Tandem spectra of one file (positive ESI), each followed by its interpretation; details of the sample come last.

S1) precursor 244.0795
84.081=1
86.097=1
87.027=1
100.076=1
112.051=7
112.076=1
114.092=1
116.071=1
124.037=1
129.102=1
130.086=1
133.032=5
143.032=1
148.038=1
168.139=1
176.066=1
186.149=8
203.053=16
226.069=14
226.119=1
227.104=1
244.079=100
Ion C8H15NNaO6+, likely [M+Na]+ of C8H15NO6; structure open. Class: Organooxygen compounds. Confidence 0.96. tR 20 s.
Candidates for C8H15NO6 [M+Na]+, with the chance of each: N-Acetyl-D-Mannosamine, CC(=O)NC(C=O)C(O)C(O)C(O)CO 0.23; N-acetylglucosamine, CC(=O)NC1C(O)OC(CO)C(O)C1O 0.05; other 0.72
Peaks: 244.079 = precursor; 226.069 = C8H13NNaO5+ loss of H2O; 203.053 = C6H12NaO6+ loss of C2H3N; 143.032 = C4H8NaO4+; 124.037 = C4H7NNaO2+; 114.092 = C6H12NO+; 112.076 = C6H10NO+; 100.076 = C5H10NO+; 86.097 = C5H12N+; 84.081 = C5H10N+

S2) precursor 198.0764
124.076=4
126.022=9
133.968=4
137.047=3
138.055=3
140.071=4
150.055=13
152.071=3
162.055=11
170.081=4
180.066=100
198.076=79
Ion C9H12NO4+, likely [M+H]+ of C9H11NO4; structure open. Confidence 0.89. tR 23 s.
Candidates for C9H11NO4 [M+H]+, with the chance of each: 3-hydroxy-2-(4-hydroxyanilino)propanoic acid, O=C(O)C(CO)Nc1ccc(O)cc1 0.22; O=C(O)c1ccc(O)c(NCCO)c1 (in silico) 0.11; other 0.67
Peaks: 198.076 = precursor; 180.066 = C9H10NO3+ loss of H2O; 162.055 = C9H8NO2+ loss of 2 H2O; 150.055 = C8H8NO2+ loss of CH4O2; 140.071 = C7H10NO2+ loss of C2H2O2

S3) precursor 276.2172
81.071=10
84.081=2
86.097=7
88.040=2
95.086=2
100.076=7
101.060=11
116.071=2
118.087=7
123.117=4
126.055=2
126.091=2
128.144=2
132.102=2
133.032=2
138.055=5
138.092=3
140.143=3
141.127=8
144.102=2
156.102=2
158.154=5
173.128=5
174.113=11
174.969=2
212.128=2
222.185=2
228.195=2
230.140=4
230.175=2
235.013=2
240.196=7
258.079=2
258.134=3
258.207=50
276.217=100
Ion C14H30NO4+, likely [M+H]+ of C14H29NO4; structure open. Confidence 0.91. tR 24 s.
Peaks: 276.217 = precursor; 258.207 = C14H28NO3+ loss of H2O; 240.196 = C14H26NO2+ loss of 2 H2O; 230.175 = C12H24NO3+ loss of C2H6O; 228.195 = C13H26NO2+ loss of CH4O2; 174.113 = C8H16NO3+; 158.154 = C9H20NO+; 141.127 = C9H17O+; 140.143 = C9H18N+; 138.092 = C8H12NO+; 126.091 = C7H12NO+; 126.055 = C6H8NO2+; 123.117 = C9H15+; 118.087 = C5H12NO2+; 101.060 = C5H9O2+; 100.076 = C5H10NO+; 86.097 = C5H12N+; 81.071 = C6H9+

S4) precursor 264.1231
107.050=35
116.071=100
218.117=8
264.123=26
Ion C14H18NO4+, likely [M+H]+ of C14H17NO4; structure open. Class: Carboxylic acids and derivatives. Confidence 1.00. tR 29 s.
Candidates for C14H17NO4 [M+H]+, with the chance of each: O=C(O)C1CCCN1C(=O)CCc1ccc(O)cc1 (in silico) 0.21; other 0.79
Peaks: 264.123 = precursor; 218.117 = C13H16NO2+ loss of CH2O2; 116.071 = C5H10NO2+; 107.050 = C7H7O+

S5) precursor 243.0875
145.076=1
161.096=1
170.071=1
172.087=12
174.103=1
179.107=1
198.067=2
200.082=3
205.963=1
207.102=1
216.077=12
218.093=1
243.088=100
[M+H]+ of C12H10N4O2: lumichrome, Cc1cc2nc3[nH]c(=O)[nH]c(=O)c3nc2cc1C. Class: Pteridines and derivatives. Confidence 0.95. tR 205 s.
Candidates for C12H10N4O2 [M+H]+, with the chance of each: lumichrome, Cc1cc2nc3[nH]c(=O)[nH]c(=O)c3nc2cc1C 0.95; other 0.05
Peaks: 243.088 = precursor; 216.077 = C11H10N3O2+ loss of HCN; 200.082 = C11H10N3O+ loss of HNCO; 198.067 = C11H8N3O+ loss of CH3NO; 172.087 = C10H10N3+ loss of C2HNO2; 170.071 = C10H8N3+ loss of C2H3NO2; 145.076 = C9H9N2+ loss of C3H2N2O2

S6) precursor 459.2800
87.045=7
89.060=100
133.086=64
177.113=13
[M+H]+ of C20H42O11: decaethylene glycol, OCCOCCOCCOCCOCCOCCOCCOCCOCCOCCO. Confidence 0.91. tR 207 s.
Candidates for C20H42O11 [M+H]+, with the chance of each: decaethylene glycol, OCCOCCOCCOCCOCCOCCOCCOCCOCCOCCO 0.91; other 0.09
Peaks: 177.113 = C8H17O4+; 133.086 = C6H13O3+; 89.060 = C4H9O2+; 87.045 = C4H7O2+

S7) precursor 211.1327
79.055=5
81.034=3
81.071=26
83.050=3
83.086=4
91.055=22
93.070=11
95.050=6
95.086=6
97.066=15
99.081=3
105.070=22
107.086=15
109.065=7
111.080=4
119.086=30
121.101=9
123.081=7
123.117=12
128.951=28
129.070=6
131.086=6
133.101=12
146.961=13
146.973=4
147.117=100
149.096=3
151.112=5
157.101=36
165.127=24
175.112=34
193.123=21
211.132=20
Composition C12H19O3+; not identified further. May be an in-source fragment. Confidence 1.00. tR 230 s.
Peaks: 211.132 = precursor; 193.123 = C12H17O2+ loss of H2O; 175.112 = C12H15O+ loss of 2 H2O; 165.127 = C11H17O+ loss of CH2O2; 157.101 = C12H13+ loss of 3 H2O; 151.112 = C10H15O+ loss of C2H4O2; 147.117 = C11H15+ loss of CH2O2 + H2O; 133.101 = C10H13+ loss of C2H6O3; 131.086 = C10H11+ loss of C2H8O3; 129.070 = C10H9+ loss of C2H10O3; 123.117 = C9H15+ loss of C3H4O3; 123.081 = C8H11O+ loss of C4H8O2; 119.086 = C9H11+ loss of C3H8O3; 109.065 = C7H9O+; 107.086 = C8H11+; 105.070 = C8H9+; 97.066 = C6H9O+; 95.086 = C7H11+; 95.050 = C6H7O+; 93.070 = C7H9+; 91.055 = C7H7+; 83.086 = C6H11+; 81.071 = C6H9+; 79.055 = C6H7+

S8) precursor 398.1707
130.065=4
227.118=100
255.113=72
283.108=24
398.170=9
Ion C21H24N3O5+, likely [M+H]+ of C21H23N3O5; structure open. Confidence 0.95. tR 233 s.
Peaks: 398.170 = precursor; 283.108 = C16H15N2O3+; 255.113 = C15H15N2O2+; 227.118 = C14H15N2O+; 130.065 = C9H8N+

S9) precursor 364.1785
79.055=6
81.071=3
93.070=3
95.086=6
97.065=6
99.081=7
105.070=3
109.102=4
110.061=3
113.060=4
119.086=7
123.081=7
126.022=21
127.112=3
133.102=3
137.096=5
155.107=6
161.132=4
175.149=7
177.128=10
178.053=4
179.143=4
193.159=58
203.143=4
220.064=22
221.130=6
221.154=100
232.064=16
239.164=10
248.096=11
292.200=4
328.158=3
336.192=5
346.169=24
Ion C16H30NO6S+, likely [M+H]+ of C16H29NO6S; structure open. Class: Fatty Acyls. Confidence 0.91. tR 239 s.
Candidates for C16H29NO6S [M+H]+, with the chance of each: CCCCCC(=O)CCC(=O)CCCCC(=O)NCCS(=O)(=O)O (in silico) 0.15; CCCCCC(=O)CCCC(=O)CCCC(=O)NCCS(=O)(=O)O (in silico) 0.03; other 0.82
Peaks: 346.169 = C16H28NO5S+ loss of H2O; 248.096 = C10H18NO4S+; 239.164 = C14H23O3+; 232.064 = C9H14NO4S+; 221.154 = C14H21O2+; 220.064 = C8H14NO4S+; 193.159 = C13H21O+; 179.143 = C12H19O+; 177.128 = C12H17O+; 175.149 = C13H19+; 161.132 = C12H17+; 155.107 = C9H15O2+; 137.096 = C9H13O+; 126.022 = C2H8NO3S+; 123.081 = C8H11O+; 119.086 = C9H11+; 113.060 = C6H9O2+; 99.081 = C6H11O+; 97.065 = C6H9O+; 95.086 = C7H11+; 79.055 = C6H7+

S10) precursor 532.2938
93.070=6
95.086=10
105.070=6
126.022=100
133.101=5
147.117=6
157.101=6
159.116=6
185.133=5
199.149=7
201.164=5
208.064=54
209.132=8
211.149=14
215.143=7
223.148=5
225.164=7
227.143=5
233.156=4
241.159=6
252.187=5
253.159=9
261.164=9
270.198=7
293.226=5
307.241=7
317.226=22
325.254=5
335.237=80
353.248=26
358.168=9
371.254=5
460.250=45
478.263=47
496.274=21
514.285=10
Ion C26H46NO8S+, likely [M+H]+ of C26H45NO8S; structure open. Class: Steroids and steroid derivatives. Confidence 0.95. tR 257 s.
Candidates for C26H45NO8S [M+H]+, with the chance of each: CC(CCC(=O)NCCS(=O)(=O)O)C1CCC2(O)C3C(O)CC4CC(O)CC(O)C4(C)C3CCC12C 0.04; CC(CCC(=O)NCCS(=O)(=O)O)C1CCC2C3C(O)C(O)C4CC(O)CCC4(C)C3CC(O)C12C (in silico) 0.03; CC(CCC(=O)NCCS(=O)(=O)O)C1C(O)CC2C3C(O)C(O)C4CC(O)CCC4(C)C3CCC21C (in silico) 0.03; other 0.90
Peaks: 514.285 = C26H44NO7S+ loss of H2O; 496.274 = C26H42NO6S+ loss of 2 H2O; 478.263 = C26H40NO5S+ loss of 3 H2O; 460.250 = C23H40O7S+•; 353.248 = C24H33O2+; 335.237 = C24H31O+; 325.254 = C23H33O+; 261.164 = C20H21+; 253.159 = C18H21O+; 241.159 = C17H21O+; 227.143 = C16H19O+; 225.164 = C17H21+; 223.148 = C17H19+; 215.143 = C15H19O+; 211.149 = C16H19+; 209.132 = C16H17+; 208.064 = C7H14NO4S+; 201.164 = C15H21+; 199.149 = C15H19+; 185.133 = C14H17+; 157.101 = C12H13+; 147.117 = C11H15+; 133.101 = C10H13+; 126.022 = C2H8NO3S+; 105.070 = C8H9+; 95.086 = C7H11+; 93.070 = C7H9+

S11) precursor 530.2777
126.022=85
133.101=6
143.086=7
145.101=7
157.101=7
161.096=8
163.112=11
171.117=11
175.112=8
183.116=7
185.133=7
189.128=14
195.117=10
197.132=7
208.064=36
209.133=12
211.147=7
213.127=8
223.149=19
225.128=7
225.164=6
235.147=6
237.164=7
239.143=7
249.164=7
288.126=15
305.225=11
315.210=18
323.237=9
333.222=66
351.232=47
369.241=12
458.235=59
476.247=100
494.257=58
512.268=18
Ion C26H44NO8S+, likely [M+H]+ of C26H43NO8S; structure open. Class: Steroids and steroid derivatives. Confidence 0.95. tR 263 s.
Peaks: 512.268 = C26H42NO7S+ loss of H2O; 494.257 = C26H40NO6S+ loss of 2 H2O; 476.247 = C26H38NO5S+ loss of 3 H2O; 458.235 = C23H38O7S+•; 333.222 = C24H29O+; 323.237 = C23H31O+; 288.126 = C13H22NO4S+; 249.164 = C19H21+; 239.143 = C17H19O+; 237.164 = C18H21+; 225.164 = C17H21+; 225.128 = C16H17O+; 223.149 = C17H19+; 209.133 = C16H17+; 208.064 = C7H14NO4S+; 195.117 = C15H15+; 189.128 = C13H17O+; 185.133 = C14H17+; 175.112 = C12H15O+; 171.117 = C13H15+; 163.112 = C11H15O+; 161.096 = C11H13O+; 157.101 = C12H13+; 143.086 = C11H11+; 133.101 = C10H13+; 126.022 = C2H8NO3S+

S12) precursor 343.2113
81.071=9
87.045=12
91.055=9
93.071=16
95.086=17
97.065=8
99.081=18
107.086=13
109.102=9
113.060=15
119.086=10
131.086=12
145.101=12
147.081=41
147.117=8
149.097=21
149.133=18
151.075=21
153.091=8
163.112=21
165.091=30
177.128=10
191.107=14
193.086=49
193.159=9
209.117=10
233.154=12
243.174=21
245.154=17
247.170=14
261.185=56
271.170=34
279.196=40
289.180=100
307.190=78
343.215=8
Composition C18H31O6+; not identified further. Confidence 1.00. tR 267 s.
Peaks: 343.215 = precursor; 307.190 = C18H27O4+ loss of 2 H2O; 289.180 = C18H25O3+ loss of 3 H2O; 279.196 = C17H27O3+ loss of CH2O2 + H2O; 271.170 = C18H23O2+ loss of H8O4; 261.185 = C17H25O2+ loss of CH6O4; 247.170 = C16H23O2+ loss of C2H8O4; 245.154 = C16H21O2+ loss of C2H10O4; 243.174 = C17H23O+; 233.154 = C15H21O2+; 209.117 = C12H17O3+; 193.159 = C13H21O+; 177.128 = C12H17O+; 165.091 = C10H13O2+; 163.112 = C11H15O+; 153.091 = C9H13O2+; 151.075 = C9H11O2+; 149.133 = C11H17+; 149.097 = C10H13O+; 147.117 = C11H15+; 147.081 = C10H11O+; 145.101 = C11H13+; 131.086 = C10H11+; 119.086 = C9H11+; 113.060 = C6H9O2+; 109.102 = C8H13+; 107.086 = C8H11+; 99.081 = C6H11O+; 97.065 = C6H9O+; 95.086 = C7H11+; 93.071 = C7H9+; 91.055 = C7H7+; 87.045 = C4H7O2+; 81.071 = C6H9+

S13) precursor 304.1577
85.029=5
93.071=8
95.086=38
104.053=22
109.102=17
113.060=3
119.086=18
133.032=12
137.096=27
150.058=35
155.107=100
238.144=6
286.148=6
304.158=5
Ion C14H26NO4S+, likely [M+H]+ of C14H25NO4S; structure open. Class: Carboxylic acids and derivatives. Confidence 0.99. tR 283 s.
Candidates for C14H25NO4S [M+H]+, with the chance of each: CCCCCC(=O)CCC(=O)NC(CCSC)C(=O)O (in silico) 0.11; CSCCC(NC(=O)CCC(=O)CCC(C)C)C(=O)O (in silico) 0.06; other 0.83
Peaks: 304.158 = precursor; 286.148 = C14H24NO3S+ loss of H2O; 238.144 = C13H20NO3+ loss of CH6OS; 155.107 = C9H15O2+; 150.058 = C5H12NO2S+; 137.096 = C9H13O+; 133.032 = C5H9O2S+; 119.086 = C9H11+; 109.102 = C8H13+; 104.053 = C4H10NS+; 95.086 = C7H11+; 93.071 = C7H9+; 85.029 = C4H5O2+

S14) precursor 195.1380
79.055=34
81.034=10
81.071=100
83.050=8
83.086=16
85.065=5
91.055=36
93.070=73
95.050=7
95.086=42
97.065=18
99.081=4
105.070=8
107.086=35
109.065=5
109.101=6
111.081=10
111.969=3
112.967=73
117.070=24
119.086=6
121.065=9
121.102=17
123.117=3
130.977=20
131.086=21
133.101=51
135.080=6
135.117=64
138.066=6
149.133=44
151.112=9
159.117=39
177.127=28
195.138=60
Composition C12H19O2+; not identified further. Confidence 1.00. tR 283 s.
Peaks: 195.138 = precursor; 177.127 = C12H17O+ loss of H2O; 159.117 = C12H15+ loss of 2 H2O; 151.112 = C10H15O+ loss of C2H4O; 149.133 = C11H17+ loss of CH2O2; 135.117 = C10H15+ loss of C2H4O2; 135.080 = C9H11O+ loss of C3H8O; 133.101 = C10H13+ loss of C2H6O2; 131.086 = C10H11+ loss of C2H8O2; 121.065 = C8H9O+ loss of C4H10O; 119.086 = C9H11+ loss of C3H8O2; 117.070 = C9H9+ loss of C3H10O2; 111.081 = C7H11O+ loss of C5H8O; 109.101 = C8H13+ loss of C4H6O2; 109.065 = C7H9O+ loss of C5H10O; 107.086 = C8H11+ loss of C4H8O2; 105.070 = C8H9+ loss of C4H10O2; 99.081 = C6H11O+ loss of C6H8O; 97.065 = C6H9O+ loss of C6H10O; 95.086 = C7H11+; 95.050 = C6H7O+; 93.070 = C7H9+; 91.055 = C7H7+; 85.065 = C5H9O+; 83.086 = C6H11+; 83.050 = C5H7O+; 81.071 = C6H9+; 81.034 = C5H5O+; 79.055 = C6H7+

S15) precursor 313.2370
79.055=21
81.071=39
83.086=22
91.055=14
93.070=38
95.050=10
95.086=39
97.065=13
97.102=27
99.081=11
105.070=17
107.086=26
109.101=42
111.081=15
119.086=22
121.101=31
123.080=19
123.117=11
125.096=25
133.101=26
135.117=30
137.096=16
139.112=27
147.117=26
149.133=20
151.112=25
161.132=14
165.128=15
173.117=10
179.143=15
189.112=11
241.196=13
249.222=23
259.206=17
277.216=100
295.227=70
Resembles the [M+H-H2O]+ spectrum of FA 18:2;O3 (m/z 311.2217); the precursor differs by +H2. (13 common, 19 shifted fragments) Ion formula C18H33O4+. Treat the relationship as a lead only. tR 285 s.
Peaks: 295.227 = C18H31O3+ loss of H2O; 277.216 = C18H29O2+ loss of 2 H2O; 259.206 = C18H27O+ loss of 3 H2O; 241.196 = C18H25+ loss of H8O4; 179.143 = C12H19O+; 165.128 = C11H17O+; 161.132 = C12H17+; 151.112 = C10H15O+; 149.133 = C11H17+; 147.117 = C11H15+; 139.112 = C9H15O+; 137.096 = C9H13O+; 135.117 = C10H15+; 133.101 = C10H13+; 125.096 = C8H13O+; 123.117 = C9H15+; 123.080 = C8H11O+; 119.086 = C9H11+; 111.081 = C7H11O+; 109.101 = C8H13+; 107.086 = C8H11+; 105.070 = C8H9+; 99.081 = C6H11O+; 97.102 = C7H13+; 97.065 = C6H9O+; 95.086 = C7H11+; 95.050 = C6H7O+; 93.070 = C7H9+; 91.055 = C7H7+; 83.086 = C6H11+; 81.071 = C6H9+; 79.055 = C6H7+

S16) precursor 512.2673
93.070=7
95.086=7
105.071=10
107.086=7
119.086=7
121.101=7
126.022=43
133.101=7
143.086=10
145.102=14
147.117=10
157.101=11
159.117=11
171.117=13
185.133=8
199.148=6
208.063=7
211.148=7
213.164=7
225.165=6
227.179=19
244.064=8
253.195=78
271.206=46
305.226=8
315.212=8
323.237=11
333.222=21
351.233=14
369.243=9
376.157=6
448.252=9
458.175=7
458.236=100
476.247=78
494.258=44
Tentative composition C26H42NO7S+. Class: Steroids and steroid derivatives. Confidence 0.88. tR 287 s.
Peaks: 494.258 = C26H40NO6S+ loss of H2O; 476.247 = C26H38NO5S+ loss of 2 H2O; 458.236 = C26H36NO4S+ loss of 3 H2O; 448.252 = C25H38NO4S+ loss of CH2O2 + H2O; 369.243 = C24H33O3+; 351.233 = C24H31O2+; 333.222 = C24H29O+; 323.237 = C23H31O+; 315.212 = C24H27+; 271.206 = C19H27O+; 253.195 = C19H25+; 244.064 = C10H14NO4S+; 227.179 = C17H23+; 225.165 = C17H21+; 213.164 = C16H21+; 211.148 = C16H19+; 208.063 = C7H14NO4S+; 199.148 = C15H19+; 185.133 = C14H17+; 171.117 = C13H15+; 159.117 = C12H15+; 157.101 = C12H13+; 147.117 = C11H15+; 145.102 = C11H13+; 143.086 = C11H11+; 133.101 = C10H13+; 126.022 = C2H8NO3S+; 119.086 = C9H11+; 107.086 = C8H11+; 105.071 = C8H9+; 95.086 = C7H11+; 93.070 = C7H9+

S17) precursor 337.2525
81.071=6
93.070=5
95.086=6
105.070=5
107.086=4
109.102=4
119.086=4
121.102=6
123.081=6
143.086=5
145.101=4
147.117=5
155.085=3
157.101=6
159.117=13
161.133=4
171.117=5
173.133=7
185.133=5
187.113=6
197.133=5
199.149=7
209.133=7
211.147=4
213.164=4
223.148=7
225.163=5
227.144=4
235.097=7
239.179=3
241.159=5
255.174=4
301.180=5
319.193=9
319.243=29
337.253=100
Tentative composition C24H33O+. May be an in-source fragment. Confidence 0.50. tR 291 s.
Peaks: 337.253 = precursor; 319.243 = C24H31+ loss of H2O; 255.174 = C18H23O+ loss of C6H10; 241.159 = C17H21O+ loss of C7H12; 227.144 = C16H19O+; 225.163 = C17H21+; 223.148 = C17H19+; 213.164 = C16H21+; 209.133 = C16H17+; 199.149 = C15H19+; 197.133 = C15H17+; 187.113 = C13H15O+; 185.133 = C14H17+; 173.133 = C13H17+; 171.117 = C13H15+; 161.133 = C12H17+; 159.117 = C12H15+; 157.101 = C12H13+; 147.117 = C11H15+; 145.101 = C11H13+; 143.086 = C11H11+; 123.081 = C8H11O+; 119.086 = C9H11+; 109.102 = C8H13+; 107.086 = C8H11+; 105.070 = C8H9+; 95.086 = C7H11+; 93.070 = C7H9+; 81.071 = C6H9+

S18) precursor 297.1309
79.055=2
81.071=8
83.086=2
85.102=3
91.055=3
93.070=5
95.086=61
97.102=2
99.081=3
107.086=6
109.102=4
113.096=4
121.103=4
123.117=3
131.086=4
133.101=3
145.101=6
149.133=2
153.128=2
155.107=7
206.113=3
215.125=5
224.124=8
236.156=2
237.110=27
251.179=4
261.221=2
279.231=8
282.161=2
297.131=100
Ion C13H22NaO6+, likely [M+Na]+ of C13H22O6; structure open. Confidence 0.97. tR 291 s.
Peaks: 297.131 = precursor; 237.110 = C11H18NaO4+ loss of C2H4O2; 215.125 = C9H20NaO4+ loss of C4H2O2; 155.107 = C9H15O2+; 145.101 = C11H13+; 133.101 = C10H13+; 131.086 = C10H11+; 123.117 = C9H15+; 113.096 = C7H13O+; 109.102 = C8H13+; 107.086 = C8H11+; 99.081 = C6H11O+; 95.086 = C7H11+; 93.070 = C7H9+; 91.055 = C7H7+; 85.102 = C6H13+; 81.071 = C6H9+; 79.055 = C6H7+

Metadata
Source: Mus musculus
Mass spectrometer: Q Exactive
Time: day 4
Extract: methanol-water (4:1)
Treatment: iron-supplemented diet (0.6% Fe)
Health: healthy
Material: feces
Diet phase: returned to normal diet
Method: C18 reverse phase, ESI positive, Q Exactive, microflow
Data set: 09182020 Mouse diet study microflow
Accession: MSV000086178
